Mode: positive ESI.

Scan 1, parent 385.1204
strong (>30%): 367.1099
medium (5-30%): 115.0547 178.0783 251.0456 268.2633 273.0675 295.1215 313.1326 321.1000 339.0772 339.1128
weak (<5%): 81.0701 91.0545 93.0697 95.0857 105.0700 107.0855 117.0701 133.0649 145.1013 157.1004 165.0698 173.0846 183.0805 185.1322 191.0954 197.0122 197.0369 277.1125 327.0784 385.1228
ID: Ion C21H22O5P+, likely [M+H]+ of C21H21O5P; structure open. Confidence 0.95. tR 592 s.
Peak assignments: m/z 115.0547 C9H7+ | m/z 197.0369 C9H10O3P+ | m/z 273.0675 C15H14O3P+ | m/z 339.0772 C19H16O4P+ (loss of C2H6O) | m/z 367.1099 C21H20O4P+ (loss of H2O) | m/z 385.1228 C21H22O5P+ precursor

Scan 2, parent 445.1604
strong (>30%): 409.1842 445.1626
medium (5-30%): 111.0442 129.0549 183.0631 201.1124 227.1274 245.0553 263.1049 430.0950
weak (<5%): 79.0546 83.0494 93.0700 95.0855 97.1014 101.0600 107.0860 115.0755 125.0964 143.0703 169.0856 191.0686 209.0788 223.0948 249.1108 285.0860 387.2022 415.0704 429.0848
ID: Ion C19H31ClNaO8+, likely [M+Na]+ of C19H31ClO8; structure open. Confidence 0.90. tR 600 s.
Peak assignments: m/z 97.1014 C7H13+ | m/z 111.0442 C6H7O2+ | m/z 125.0964 C8H13O+ | m/z 129.0549 C6H9O3+ | m/z 183.0631 C7H12NaO4+ | m/z 191.0686 C9H12NaO3+ | m/z 201.1124 C10H17O4+ | m/z 209.0788 C9H14NaO4+ | m/z 223.0948 C10H16NaO4+ | m/z 227.1274 C12H19O4+ | m/z 245.0553 C9H15ClNaO4+ | m/z 409.1842 C19H30NaO8+ (loss of HCl) | m/z 445.1626 C19H31ClNaO8+ precursor

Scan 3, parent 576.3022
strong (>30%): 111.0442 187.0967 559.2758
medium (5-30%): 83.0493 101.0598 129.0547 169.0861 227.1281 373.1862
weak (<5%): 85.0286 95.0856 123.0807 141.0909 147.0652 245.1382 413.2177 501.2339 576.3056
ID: Ion C27H46NO12+, likely [M+NH4]+ of C27H42O12; structure open. Confidence 0.92. tR 601 s.
Peak assignments: m/z 83.0493 C5H7O+ | m/z 101.0598 C5H9O2+ | m/z 111.0442 C6H7O2+ | m/z 129.0547 C6H9O3+ | m/z 169.0861 C9H13O3+ | m/z 187.0967 C9H15O4+ | m/z 227.1281 C12H19O4+ | m/z 373.1862 C18H29O8+ | m/z 559.2758 C27H43O12+ (loss of NH3) | m/z 576.3056 C27H46NO12+ precursor

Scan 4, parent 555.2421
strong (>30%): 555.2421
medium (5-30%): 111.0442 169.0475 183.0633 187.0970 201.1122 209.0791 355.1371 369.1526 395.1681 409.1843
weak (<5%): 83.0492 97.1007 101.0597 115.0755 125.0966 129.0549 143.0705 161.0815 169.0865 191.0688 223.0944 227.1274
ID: Ion C25H40NaO12+, likely [M+Na]+ of C25H40O12; structure open. Likely class: Carboxylic acids and derivatives. Confidence 0.99. tR 563 s.
Peak assignments: m/z 83.0492 C5H7O+ | m/z 97.1007 C7H13+ | m/z 101.0597 C5H9O2+ | m/z 111.0442 C6H7O2+ | m/z 115.0755 C6H11O2+ | m/z 129.0549 C6H9O3+ | m/z 143.0705 C7H11O3+ | m/z 169.0475 C6H10NaO4+ | m/z 169.0865 C9H13O3+ | m/z 183.0633 C7H12NaO4+ | m/z 187.0970 C9H15O4+ | m/z 191.0688 C9H12NaO3+ | m/z 201.1122 C10H17O4+ | m/z 209.0791 C9H14NaO4+ | m/z 223.0944 C10H16NaO4+ | m/z 227.1274 C12H19O4+ | m/z 355.1371 C15H24NaO8+ | m/z 369.1526 C16H26NaO8+ | m/z 395.1681 C18H28NaO8+ | m/z 409.1843 C19H30NaO8+ | m/z 555.2421 C25H40NaO12+ precursor

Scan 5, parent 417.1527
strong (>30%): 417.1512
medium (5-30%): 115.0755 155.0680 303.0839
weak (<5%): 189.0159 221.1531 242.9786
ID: Ion C20H26NaO8+, likely [M+Na]+ of C20H26O8; structure open. Confidence 0.98. tR 581 s.
Possible structures for C20H26O8 [M+Na]+ (probability): 0.23 6-[2-(5-carboxypentoxycarbonyl)benzoyl]oxyhexanoic acid, O=C(O)CCCCCOC(=O)c1ccccc1C(=O)OCCCCCC(=O)O | 0.03 bis(2-hydroxyhexanoyl) benzene-1,2-dicarboxylate, CCCCC(O)C(=O)OC(=O)c1ccccc1C(=O)OC(=O)C(O)CCCC | 0.03 CC(C)(C)C(OC(=O)c1ccccc1C(=O)OC(C(=O)O)C(C)(C)C)C(=O)O | 0.71 none of these
Peak assignments: m/z 115.0755 C6H11O2+ | m/z 155.0680 C6H12NaO3+ | m/z 189.0159 C8H6NaO4+ | m/z 303.0839 C14H16NaO6+ | m/z 417.1512 C20H26NaO8+ precursor

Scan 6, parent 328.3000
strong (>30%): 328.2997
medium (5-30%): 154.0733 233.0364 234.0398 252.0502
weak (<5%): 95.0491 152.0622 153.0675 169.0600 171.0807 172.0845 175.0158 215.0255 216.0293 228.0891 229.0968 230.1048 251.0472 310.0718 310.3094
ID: Unknown. tR 613 s.

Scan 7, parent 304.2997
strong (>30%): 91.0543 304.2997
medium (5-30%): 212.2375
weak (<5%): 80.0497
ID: The ion is C21H38N+. Confidence 1.00. tR 602 s.
Peak assignments: m/z 91.0543 C7H7+ | m/z 212.2375 C14H30N+ (loss of C7H8) | m/z 304.2997 C21H38N+ precursor

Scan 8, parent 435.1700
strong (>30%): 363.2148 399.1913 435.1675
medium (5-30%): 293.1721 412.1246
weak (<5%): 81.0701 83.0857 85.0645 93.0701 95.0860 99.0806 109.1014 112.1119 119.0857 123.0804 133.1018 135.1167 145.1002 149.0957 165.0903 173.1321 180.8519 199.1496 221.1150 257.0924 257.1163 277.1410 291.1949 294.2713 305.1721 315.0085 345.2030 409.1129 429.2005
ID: Not annotated. tR 595 s.

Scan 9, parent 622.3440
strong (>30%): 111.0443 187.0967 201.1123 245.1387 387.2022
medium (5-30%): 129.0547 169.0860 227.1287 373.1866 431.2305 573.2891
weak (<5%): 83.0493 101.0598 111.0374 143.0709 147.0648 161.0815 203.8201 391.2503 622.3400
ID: Ion C29H52NO13+, likely [M+NH4]+ of C29H48O13; structure open. Confidence 0.94. tR 579 s.
Peak assignments: m/z 83.0493 C5H7O+ | m/z 111.0443 C6H7O2+ | m/z 129.0547 C6H9O3+ | m/z 169.0860 C9H13O3+ | m/z 187.0967 C9H15O4+ | m/z 201.1123 C10H17O4+ | m/z 227.1287 C12H19O4+ | m/z 245.1387 C12H21O5+ | m/z 373.1866 C18H29O8+ | m/z 387.2022 C19H31O8+ | m/z 573.2891 C28H45O12+ (loss of CH7NO) | m/z 622.3400 C29H52NO13+ precursor

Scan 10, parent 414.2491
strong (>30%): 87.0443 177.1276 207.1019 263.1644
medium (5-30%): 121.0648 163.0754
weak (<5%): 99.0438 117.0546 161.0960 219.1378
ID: The ion is C21H36NO7+. Confidence 0.95. tR 586 s.
Peak assignments: m/z 87.0443 C4H7O2+ | m/z 121.0648 C8H9O+ | m/z 163.0754 C10H11O2+ | m/z 177.1276 C12H17O+ | m/z 207.1019 C12H15O3+ | m/z 219.1378 C14H19O2+ | m/z 263.1644 C16H23O3+

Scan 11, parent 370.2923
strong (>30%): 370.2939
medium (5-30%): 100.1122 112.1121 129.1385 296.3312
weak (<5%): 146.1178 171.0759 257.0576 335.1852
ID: Ion C19H41NNaO4+, likely [M+Na]+ of C19H41NO4; structure open. This ion alone may not settle the call. Confidence 0.92. tR 565 s.
Peak assignments: m/z 100.1122 C6H14N+ | m/z 112.1121 C7H14N+ | m/z 146.1178 C7H16NO2+ | m/z 370.2939 C19H41NNaO4+ precursor

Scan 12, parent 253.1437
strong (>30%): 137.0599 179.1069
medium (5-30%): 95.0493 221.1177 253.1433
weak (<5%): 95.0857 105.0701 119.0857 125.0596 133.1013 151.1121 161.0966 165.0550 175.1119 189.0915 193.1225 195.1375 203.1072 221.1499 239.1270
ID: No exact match. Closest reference: Methyl jasmonate, CCC=CCC1C(=O)CCC1CC(=O)OC ([M+H-H2O]+ 207.1380), shifted by +46.0055 (+CH2O2). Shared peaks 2, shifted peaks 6. Ion formula C14H21O4+. The scaffold is a hypothesis. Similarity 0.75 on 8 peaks. tR 574 s.
Peak assignments: m/z 105.0701 C8H9+ | m/z 119.0857 C9H11+ | m/z 125.0596 C7H9O2+ | m/z 133.1013 C10H13+ | m/z 137.0599 C8H9O2+ | m/z 165.0550 C9H9O3+ (loss of C5H12O) | m/z 175.1119 C12H15O+ (loss of C2H6O3) | m/z 179.1069 C11H15O2+ (loss of C3H6O2) | m/z 193.1225 C12H17O2+ (loss of C2H4O2) | m/z 203.1072 C13H15O2+ (loss of CH6O2) | m/z 221.1177 C13H17O3+ (loss of CH4O) | m/z 253.1433 C14H21O4+ precursor

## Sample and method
Source given for the study: environmental samples
MS platform: Q Exactive
Study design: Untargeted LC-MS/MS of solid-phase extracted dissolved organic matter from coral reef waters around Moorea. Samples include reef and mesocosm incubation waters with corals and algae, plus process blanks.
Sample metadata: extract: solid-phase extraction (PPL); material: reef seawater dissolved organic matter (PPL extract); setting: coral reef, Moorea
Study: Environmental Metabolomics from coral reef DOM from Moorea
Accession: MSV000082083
